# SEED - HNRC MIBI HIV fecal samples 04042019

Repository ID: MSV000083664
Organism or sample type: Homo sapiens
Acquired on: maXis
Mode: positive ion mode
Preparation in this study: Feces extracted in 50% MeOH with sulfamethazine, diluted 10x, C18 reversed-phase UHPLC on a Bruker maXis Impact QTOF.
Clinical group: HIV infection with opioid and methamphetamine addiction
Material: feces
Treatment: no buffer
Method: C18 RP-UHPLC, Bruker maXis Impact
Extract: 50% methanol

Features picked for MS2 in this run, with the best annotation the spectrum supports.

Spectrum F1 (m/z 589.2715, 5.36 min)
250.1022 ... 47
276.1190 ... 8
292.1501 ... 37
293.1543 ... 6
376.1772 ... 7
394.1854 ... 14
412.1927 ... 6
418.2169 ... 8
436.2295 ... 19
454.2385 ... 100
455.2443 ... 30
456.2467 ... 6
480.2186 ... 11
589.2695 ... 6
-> Likely formula C34H37FN2O6 ([M+H]+, ion C34H38FN2O6+). Class: Pyrroles.
Fragment ions: m/z 250.1022 C17H13FN+; m/z 292.1501 C20H19FN+; m/z 436.2295 C30H29FN2+•; m/z 480.2186 C28H31FNO5+; m/z 589.2695 C34H38FN2O6+ (precursor)
Structure candidates for C34H37FN2O6 [M+H]+, most likely first: COC(=O)CC(O)CC(O)CCn1c(-c2ccc(F)cc2)c(-c2ccccc2)c(C(=O)Nc2ccc(O)cc2)c1C(C)C (in silico): 0.06; COC(=O)CC(O)CC(O)CCn1c(-c2ccc(F)cc2)c(-c2ccccc2)c(C(=O)Nc2ccccc2O)c1C(C)C (in silico): 0.06; other: 0.88

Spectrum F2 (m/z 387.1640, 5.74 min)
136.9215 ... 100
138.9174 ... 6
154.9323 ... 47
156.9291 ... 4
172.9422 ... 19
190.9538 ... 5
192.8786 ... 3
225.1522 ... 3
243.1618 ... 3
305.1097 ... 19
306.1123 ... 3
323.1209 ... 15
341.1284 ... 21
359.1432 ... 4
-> Unassigned.

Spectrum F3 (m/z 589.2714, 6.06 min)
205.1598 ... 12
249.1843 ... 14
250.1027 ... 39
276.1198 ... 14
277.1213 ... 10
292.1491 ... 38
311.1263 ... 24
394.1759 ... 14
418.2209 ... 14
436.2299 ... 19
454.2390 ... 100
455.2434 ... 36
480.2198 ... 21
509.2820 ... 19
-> Likely formula C34H37FN2O6 ([M+H]+, ion C34H38FN2O6+). Class: Pyrroles.
Fragment ions: m/z 205.1598 C11H22FO2+; m/z 249.1843 C16H25O2+; m/z 250.1027 C17H13FN+; m/z 277.1213 C19H17O2+; m/z 292.1491 C20H19FN+; m/z 311.1263 C19H19O4+; m/z 394.1759 C24H26O5+•; m/z 418.2209 C23H32NO6+; m/z 436.2299 C30H29FN2+•; m/z 454.2390 C27H33FNO4+; m/z 480.2198 C31H29FN2O2+•
Structure candidates for C34H37FN2O6 [M+H]+, most likely first: COC(=O)CC(O)CC(O)CCn1c(-c2ccc(F)cc2)c(-c2ccccc2)c(C(=O)Nc2ccc(O)cc2)c1C(C)C (in silico): 0.06; COC(=O)CC(O)CC(O)CCn1c(-c2ccc(F)cc2)c(-c2ccccc2)c(C(=O)Nc2ccccc2O)c1C(C)C (in silico): 0.06; other: 0.88

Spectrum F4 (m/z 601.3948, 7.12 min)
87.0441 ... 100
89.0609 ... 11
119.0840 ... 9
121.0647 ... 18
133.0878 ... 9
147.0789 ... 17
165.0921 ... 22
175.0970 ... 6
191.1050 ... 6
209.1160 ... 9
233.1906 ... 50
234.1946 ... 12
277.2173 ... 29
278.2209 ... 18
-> Composition C32H57O10+; not identified further. This ion alone may not settle the call.
Fragment ions: m/z 87.0441 C4H7O2+; m/z 121.0647 C8H9O+; m/z 175.0970 C8H15O4+; m/z 209.1160 C12H17O3+; m/z 233.1906 C16H25O+
